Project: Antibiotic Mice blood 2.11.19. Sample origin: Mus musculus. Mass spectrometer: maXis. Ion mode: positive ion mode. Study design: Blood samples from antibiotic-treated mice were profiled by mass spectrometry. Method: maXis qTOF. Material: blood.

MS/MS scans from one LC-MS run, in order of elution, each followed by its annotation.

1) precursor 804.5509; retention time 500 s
(184.073, 100)
(146.981, 20)
(621.488, 14)
(804.550, 12) = precursor
(745.477, 9) = C43H70O8P+ (loss of C3H9N)
(185.076, 6)
(622.491, 5)
(625.515, 5)
(746.478, 4)
Interpretation: Lipid PC 38:7 (C46H78NO8P, [M+H]+); chains and positions are not fixed. Estimated probability 0.94.

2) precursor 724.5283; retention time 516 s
(184.073, 100)
(361.280, 29)
(203.180, 13) = C15H23+
(279.262, 12)
(364.261, 11)
(125.004, 8)
(109.099, 7)
(287.234, 7)
(724.531, 6) = precursor
(584.457, 6)
(185.082, 6)
(362.276, 6)
(185.049, 6)
(365.264, 5)
(438.298, 5) = C21H45NO6P+
(95.086, 5) = C7H11+
(280.268, 5)
(282.278, 4) = C18H36NO+
(363.279, 4)
(583.509, 4) = C39H67O3+
Interpretation: The ion is C41H75NO7P+. Likely class: Glycerophospholipids. Estimated probability 0.99.

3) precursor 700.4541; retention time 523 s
(184.075, 100)
(517.384, 43)
(146.981, 28) = C2H5NaO4P+
(641.380, 25) = C32H59NaO9P+ (loss of C3H9N)
(333.204, 21)
(700.452, 19) = precursor
(518.391, 14)
(370.351, 11)
(369.346, 8)
(334.211, 7)
(185.077, 7)
(642.378, 6) = C31H58NNaO9P+ (loss of C4H10)
(109.098, 5)
(148.126, 4)
(175.147, 4) = C13H19+
Interpretation: The ion is C35H68NNaO9P+. Likely class: Glycerophospholipids. Estimated probability 0.98.

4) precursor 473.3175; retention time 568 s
(305.128, 100) = C17H22O3P+
(361.191, 73) = C21H30O3P+
(249.070, 41)
(362.197, 20)
(417.254, 13) = C25H38O3P+ (loss of C4H8)
(361.112, 11)
(250.066, 10)
(306.135, 10)
(173.037, 8)
(147.116, 6) = C11H15+
(248.976, 6)
(188.116, 5)
(251.079, 5)
Interpretation: Likely formula C29H45O3P ([M+H]+, ion C29H46O3P+). Likely class: Benzene and substituted derivatives. Estimated probability 0.92.
Ranked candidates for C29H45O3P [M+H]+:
- CC(C)(C)c1ccc(OP(C)(=O)Oc2ccc(C(C)(C)C)cc2C(C)(C)C)c(C(C)(C)C)c1 (25%)
- bis(2,4-ditert-butylphenyl) methyl phosphite, COP(Oc1ccc(C(C)(C)C)cc1C(C)(C)C)Oc1ccc(C(C)(C)C)cc1C(C)(C)C (14%)
- Cc1cc(C(C)(C)C)c(OP(O)Oc2ccc(C(C)(C)C)cc2C(C)(C)C)c(C(C)(C)C)c1 (11%)
- not listed (50%)

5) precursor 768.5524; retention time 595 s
(184.074, 100)
(146.981, 12)
(627.536, 11) = C41H71O4+
(625.512, 10)
(339.291, 10) = C21H39O3+
(628.536, 6)
(330.288, 5)
(578.515, 5) = C36H68NO4+
(203.173, 4)
(105.070, 4) = C8H9+
Interpretation: The ion is C43H79NO8P+. Likely class: Glycerophospholipids. Estimated probability 0.94.

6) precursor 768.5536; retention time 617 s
(184.074, 100)
(627.533, 17) = C41H71O4+
(161.130, 9)
(171.120, 7)
(184.031, 7)
(339.291, 7)
(95.082, 7)
(146.981, 7)
(228.134, 7) = C8H23NO4P+
(625.511, 6)
(149.131, 6)
(105.072, 6)
(111.075, 6)
(623.493, 5)
(93.069, 5) = C7H9+
(213.005, 5)
(630.543, 5) = C40H72NO4+
(333.244, 5) = C21H33O3+
(91.054, 5) = C7H7+
(628.564, 5) = C41H74NO3+
(102.090, 5)
(187.146, 5) = C14H19+
(127.113, 4)
(232.232, 4)
(264.271, 4)
(123.078, 4)
(357.204, 4)
(90.054, 4) = C3H8NO2+
Interpretation: The ion is C43H79NO8P+. Likely class: Glycerophospholipids. Estimated probability 0.99.

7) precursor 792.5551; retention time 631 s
(184.072, 100)
(651.525, 20)
(652.544, 10) = C39H75NO4P+
(185.071, 9)
(790.537, 6)
(653.536, 5)
Interpretation: The ion is C45H79NO8P+. Likely class: Glycerophospholipids. Estimated probability 0.95.

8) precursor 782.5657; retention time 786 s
(184.073, 100)
(146.982, 56) = C2H5NaO4P+
(723.497, 26) = C39H73NaO8P+ (loss of C3H9N)
(599.500, 15)
(600.499, 13)
(577.529, 11)
(467.264, 9)
(185.068, 8)
(725.533, 7)
(724.471, 7)
(325.206, 6)
(147.982, 6)
(719.532, 6) = C41H77NaO6P+ (loss of CH5NO2)
(725.574, 6)
(599.440, 5)
(500.340, 5)
(722.606, 5)
Interpretation: The ion is C42H82NNaO8P+. Likely class: Glycerophospholipids. Estimated probability 0.97.

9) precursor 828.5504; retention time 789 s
(184.074, 100)
(207.997, 29)
(361.271, 14) = C23H37O3+
(645.493, 12)
(769.479, 11) = C45H70O8P+ (loss of C3H9N)
(647.498, 11)
(146.982, 9)
(305.985, 9)
(646.505, 8)
(623.494, 8)
(175.145, 7)
(209.001, 6)
(184.034, 6)
(201.168, 5)
(111.078, 5)
(308.295, 5) = C20H38NO+
(99.078, 5)
(575.323, 5)
(120.959, 5)
(648.468, 4)
(252.232, 4) = C16H30NO+
(291.090, 4)
(341.301, 4)
Interpretation: The ion is C48H79NO8P+. Estimated probability 0.92.

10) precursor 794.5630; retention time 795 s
(184.074, 100)
(653.547, 18)
(654.557, 10) = C39H77NO4P+
(185.076, 8)
(146.980, 8)
(651.537, 6) = C43H71O4+
Interpretation: The ion is C45H81NO8P+. Likely class: Glycerophospholipids. Estimated probability 0.99.
